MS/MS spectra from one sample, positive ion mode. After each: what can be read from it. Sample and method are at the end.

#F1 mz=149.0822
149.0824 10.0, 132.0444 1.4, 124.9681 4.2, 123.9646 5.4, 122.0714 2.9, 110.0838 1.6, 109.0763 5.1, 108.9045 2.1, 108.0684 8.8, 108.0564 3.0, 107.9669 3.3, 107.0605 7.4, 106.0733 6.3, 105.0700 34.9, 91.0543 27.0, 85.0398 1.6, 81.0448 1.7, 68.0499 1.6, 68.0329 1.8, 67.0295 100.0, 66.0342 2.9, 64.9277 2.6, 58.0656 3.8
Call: Ion formula C7H9N4+; adduct and structure open. (p = 1.00). RT = 7.5 min.
Chance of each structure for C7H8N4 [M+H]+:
(2,6-dimethylpyrimidin-4-yl)cyanamide, Cc1cc(NC#N)nc(C)n1: 0.44
(4,6-Dimethylpyrimidin-2-yl)cyanamide, Cc1cc(C)nc(NC#N)n1: 0.12
5,7-dimethyl-[1,2,4]triazolo[1,5-a]pyrimidine, Cc1cc(C)n2ncnc2n1: 0.09
other: 0.35
Annotated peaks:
149.0824 precursor
109.0763 C6H9N2+ (CN2 lost)
107.0605 C6H7N2+ (CH2N2 lost)
67.0295 C3H3N2+ (C4H6N2 lost)

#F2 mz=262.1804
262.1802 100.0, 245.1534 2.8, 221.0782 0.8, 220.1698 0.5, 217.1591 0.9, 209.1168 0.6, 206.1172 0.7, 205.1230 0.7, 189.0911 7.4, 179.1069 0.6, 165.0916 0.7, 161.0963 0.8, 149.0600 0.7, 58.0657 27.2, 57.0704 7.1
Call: Ion formula C16H24NO2+; adduct and structure open. (p = 1.00). RT = 7.7 min.
Annotated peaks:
262.1802 precursor
245.1534 C16H21O2+ (NH3 lost)
189.0911 C12H13O2+ (C4H11N lost)
58.0657 C3H8N+
57.0704 C4H9+

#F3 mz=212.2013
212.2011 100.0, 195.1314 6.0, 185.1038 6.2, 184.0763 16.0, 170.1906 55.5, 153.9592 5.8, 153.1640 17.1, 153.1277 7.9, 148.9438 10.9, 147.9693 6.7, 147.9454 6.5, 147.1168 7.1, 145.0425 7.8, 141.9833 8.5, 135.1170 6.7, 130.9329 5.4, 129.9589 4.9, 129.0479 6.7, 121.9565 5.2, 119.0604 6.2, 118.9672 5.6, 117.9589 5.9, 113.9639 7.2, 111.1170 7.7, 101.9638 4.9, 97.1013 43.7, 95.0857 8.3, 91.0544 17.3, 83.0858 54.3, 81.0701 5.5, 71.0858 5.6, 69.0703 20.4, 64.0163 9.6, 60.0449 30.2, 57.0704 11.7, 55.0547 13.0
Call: Ion formula C13H26NO+; adduct and structure open. (p = 0.99). RT = 7.7 min.
Annotated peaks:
212.2011 precursor
170.1906 C11H24N+ (C2H2O lost)
153.1640 C11H21+ (C2H5NO lost)
153.1277 C10H17O+ (C3H9N lost)
135.1170 C10H15+ (C3H11NO lost)
111.1170 C8H15+
97.1013 C7H13+
95.0857 C7H11+
91.0544 C7H7+
83.0858 C6H11+
81.0701 C6H9+
71.0858 C5H11+
69.0703 C5H9+
60.0449 C2H6NO+
57.0704 C4H9+
55.0547 C4H7+

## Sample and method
Organism or sample type: Homo sapiens
Acquired on: Q Exactive
Sample metadata: method: C18 positive ESI, Q Exactive; clinical group: healthy; extract: methanol; material: urine
Project: Amerindians UrbanizationGradient
